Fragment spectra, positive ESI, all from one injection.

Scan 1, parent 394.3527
85.102 <13> = C6H13+
89.060 <100>
107.071 <10> = C4H11O3+
130.086 <4>
133.086 <51>
134.105 <4>
151.097 <8> = C6H15O4+
177.112 <12>
195.123 <83> = C8H19O5+
377.326 <38> = C21H45O5+
-> C21H48NO5+; most likely C21H44O5 as [M+NH4]+. No structure assigned. Likely class: Organooxygen compounds. Confidence 0.95. Observed at 710 s.
Candidates for C21H44O5 [M+NH4]+, with the chance of each: 9% 2-[2-[2-(2-tridecoxyethoxy)ethoxy]ethoxy]ethanol, CCCCCCCCCCCCCOCCOCCOCCOCCO; 6% 2-[2-[2-(2-tridecan-7-yloxyethoxy)ethoxy]ethoxy]ethanol, CCCCCCC(CCCCCC)OCCOCCOCCOCCO; 4% CCCCCCCCCCCC(C)OCCOCCOCCOCCO (in silico); 81% none of these

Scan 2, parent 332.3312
91.055 <36> = C7H7+
119.086 <1>
203.127 <1>
240.268 <23> = C16H34N+
332.331 <100> = C23H42N+ (precursor)
-> Benzyl-dimethyl-tetradecylammonium, CCCCCCCCCCCCCC[N+](C)(C)Cc1ccccc1 or a close isomer (C23H42N, [M]+). Likely class: Benzene and substituted derivatives. Confidence 0.99. Observed at 713 s.
Candidates for C23H42N [M]+, with the chance of each: 99% Benzyl-dimethyl-tetradecylammonium, CCCCCCCCCCCCCC[N+](C)(C)Cc1ccccc1; 1% none of these

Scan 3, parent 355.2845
81.070 <71> = C6H9+
83.086 <89> = C6H11+
85.102 <35> = C6H13+
95.086 <83> = C7H11+
96.089 <32>
97.102 <100> = C7H13+
98.105 <39>
109.101 <38> = C8H13+
111.117 <55> = C8H15+
320.303 <54>
-> The ion is C21H39O4+. Confidence 0.97. Observed at 716 s.

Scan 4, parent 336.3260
81.071 <95> = C6H9+
83.086 <65> = C6H11+
95.086 <100> = C7H11+
97.102 <50> = C7H13+
109.101 <68> = C8H13+
121.101 <31> = C9H13+
123.117 <34> = C9H15+
301.289 <45> = C22H37+
319.299 <88> = C22H39O+
336.328 <52> = C22H42NO+ (precursor)
-> The ion is C22H42NO+. Confidence 0.99. Observed at 711 s.

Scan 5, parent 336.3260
81.071 <79> = C6H9+
83.086 <59> = C6H11+
95.086 <88> = C7H11+
97.102 <50> = C7H13+
109.102 <61> = C8H13+
121.101 <30> = C9H13+
123.117 <34> = C9H15+
301.289 <48> = C22H37+
319.300 <100> = C22H39O+
336.326 <62> = C22H42NO+ (precursor)
-> The ion is C22H42NO+. Confidence 0.99. Observed at 717 s.

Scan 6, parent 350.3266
81.071 <3>
85.102 <4>
89.060 <76>
95.086 <4>
107.071 <6> = C4H11O3+
121.101 <2>
130.086 <4>
133.086 <11>
151.096 <100> = C6H15O4+
333.274 <3>
-> C19H44NO4+; most likely C19H40O4 as [M+NH4]+. No structure assigned. Likely class: Organooxygen compounds. Confidence 0.93. Observed at 705 s.
Candidates for C19H40O4 [M+NH4]+, with the chance of each: 50% 2-[2-(2-tridecoxyethoxy)ethoxy]ethanol, CCCCCCCCCCCCCOCCOCCOCCO; 9% 2-[2-(2-tridecan-2-yloxyethoxy)ethoxy]ethanol, CCCCCCCCCCCC(C)OCCOCCOCCO; 41% none of these

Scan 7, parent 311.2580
81.071 <34> = C6H9+
83.086 <29> = C6H11+
95.086 <38> = C7H11+
107.086 <25> = C8H11+
109.101 <27> = C8H13+
121.101 <27> = C9H13+
135.117 <33> = C10H15+
153.127 <76> = C10H17O+
261.221 <27> = C18H29O+
279.232 <100> = C18H31O2+
-> The ion is C19H35O3+. May be an in-source fragment. Confidence 1.00. Observed at 712 s.

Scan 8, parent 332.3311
91.055 <37> = C7H7+
119.086 <1>
240.268 <24> = C16H34N+
315.269 <1>
332.331 <100> = C23H42N+ (precursor)
-> Benzyl-dimethyl-tetradecylammonium, CCCCCCCCCCCCCC[N+](C)(C)Cc1ccccc1 or a close isomer (C23H42N, [M]+). Likely class: Benzene and substituted derivatives. Confidence 0.99. Observed at 707 s.
Candidates for C23H42N [M]+, with the chance of each: 99% Benzyl-dimethyl-tetradecylammonium, CCCCCCCCCCCCCC[N+](C)(C)Cc1ccccc1; 1% none of these

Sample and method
Species named by the depositors: Microbiota
MS platform: Q Exactive
Material: coral reef dissolved organic matter
Method: Q Exactive
Study: 190325 TX CU18 MCSMAC MeOH H20 FA
